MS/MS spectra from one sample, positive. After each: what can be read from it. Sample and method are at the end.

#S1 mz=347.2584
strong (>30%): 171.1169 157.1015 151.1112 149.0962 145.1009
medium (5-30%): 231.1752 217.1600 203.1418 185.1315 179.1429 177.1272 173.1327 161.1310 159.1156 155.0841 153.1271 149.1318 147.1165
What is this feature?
Ion formula C22H35O3+; adduct and structure open. Elutes at 205 s.
Fragment ions: 203.1418 = C14H19O+; 185.1315 = C14H17+; 179.1429 = C12H19O+; 177.1272 = C12H17O+; 173.1327 = C13H17+; 171.1169 = C13H15+; 159.1156 = C12H15+; 157.1015 = C12H13+; 153.1271 = C10H17O+; 151.1112 = C10H15O+; 149.1318 = C11H17+; 149.0962 = C10H13O+

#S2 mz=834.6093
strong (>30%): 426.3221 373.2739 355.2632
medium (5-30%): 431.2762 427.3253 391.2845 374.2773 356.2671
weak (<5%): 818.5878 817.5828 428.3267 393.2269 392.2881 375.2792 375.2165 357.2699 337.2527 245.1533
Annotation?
Ion formula C48H84NO10+; adduct and structure open. Elutes at 54 s.
Fragment ions: 391.2845 = C24H39O4+; 373.2739 = C24H37O3+; 355.2632 = C24H35O2+; 337.2527 = C24H33O+

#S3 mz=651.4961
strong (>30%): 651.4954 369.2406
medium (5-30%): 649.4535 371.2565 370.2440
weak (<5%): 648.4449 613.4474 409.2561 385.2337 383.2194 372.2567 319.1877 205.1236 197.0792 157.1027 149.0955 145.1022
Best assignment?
Ion C40H68NaO5+, likely [M+Na]+ of C40H68O5; structure open. Elutes at 410 s.
Fragment ions: 651.4954 = C40H68NaO5+ precursor; 371.2565 = C24H35O3+; 369.2406 = C24H33O3+

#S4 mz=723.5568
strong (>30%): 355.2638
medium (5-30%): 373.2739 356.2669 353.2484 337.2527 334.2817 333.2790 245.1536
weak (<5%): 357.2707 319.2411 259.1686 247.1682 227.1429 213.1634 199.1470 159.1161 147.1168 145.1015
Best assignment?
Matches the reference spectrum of *OC1CCC2(C)C(C1)CC(O)C1C2CC(O)C2(C)C(C(C)CCC(=O)O)CCC12 with * = one 22:4 acyl chain: C46H74O6, ion [M+H]+. Elutes at 380 s.
Fragment ions: 373.2739 = C24H37O3+; 337.2527 = C24H33O+; 333.2790 = C22H37O2+; 319.2411 = C24H31+; 259.1686 = C17H23O2+; 247.1682 = C16H23O2+; 245.1536 = C16H21O2+; 227.1429 = C16H19O+; 213.1634 = C16H21+; 199.1470 = C15H19+; 159.1161 = C12H15+

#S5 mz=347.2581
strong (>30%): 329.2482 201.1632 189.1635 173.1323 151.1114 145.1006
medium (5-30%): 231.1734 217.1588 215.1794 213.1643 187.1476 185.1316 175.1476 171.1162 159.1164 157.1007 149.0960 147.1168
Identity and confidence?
Ion formula C22H35O3+; adduct and structure open. Elutes at 211 s.
Fragment ions: 231.1734 = C16H23O+; 217.1588 = C15H21O+; 215.1794 = C16H23+; 201.1632 = C15H21+; 189.1635 = C14H21+; 187.1476 = C14H19+; 185.1316 = C14H17+; 175.1476 = C13H19+; 173.1323 = C13H17+; 171.1162 = C13H15+; 159.1164 = C12H15+; 157.1007 = C12H13+; 151.1114 = C10H15O+; 149.0960 = C10H13O+

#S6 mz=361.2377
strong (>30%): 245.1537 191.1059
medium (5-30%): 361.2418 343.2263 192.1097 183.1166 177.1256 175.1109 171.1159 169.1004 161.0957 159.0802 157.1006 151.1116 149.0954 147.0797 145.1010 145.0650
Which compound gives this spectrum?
Ion formula C22H33O4+; adduct and structure open. Elutes at 138 s.
Fragment ions: 343.2263 = C22H31O3+ (H2O lost); 245.1537 = C16H21O2+; 191.1059 = C12H15O2+; 183.1166 = C14H15+; 175.1109 = C12H15O+; 171.1159 = C13H15+; 169.1004 = C13H13+; 161.0957 = C11H13O+; 159.0802 = C11H11O+; 157.1006 = C12H13+; 151.1116 = C10H15O+; 149.0954 = C10H13O+; 147.0797 = C10H11O+; 145.0650 = C10H9O+

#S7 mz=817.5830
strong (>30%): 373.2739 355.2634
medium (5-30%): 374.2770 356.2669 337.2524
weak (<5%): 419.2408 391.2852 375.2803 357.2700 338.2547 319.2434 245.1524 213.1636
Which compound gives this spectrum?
Ion formula C48H81O10+; adduct and structure open. Likely class: Steroids and steroid derivatives. Elutes at 54 s.
Fragment ions: 373.2739 = C24H37O3+; 355.2634 = C24H35O2+; 337.2524 = C24H33O+
Ranked candidates for C24H40O5 [2M+H]+: cholic acid, CC(CCC(=O)O)C1CCC2C3C(O)CC4CC(O)CCC4(C)C3CC(O)C12C: 0.30; none of these: 0.70

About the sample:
MS platform: maXis
Study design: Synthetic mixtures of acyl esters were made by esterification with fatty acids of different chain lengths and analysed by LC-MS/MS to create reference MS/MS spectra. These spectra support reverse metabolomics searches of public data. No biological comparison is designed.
Run type: standard
Material: synthetic acyl ester mixture with fatty acid C22:4
Method: LC-MS/MS, maXis Q-ToF, positive mode
Dataset: Synthetic mixtures of acyl esters
Repository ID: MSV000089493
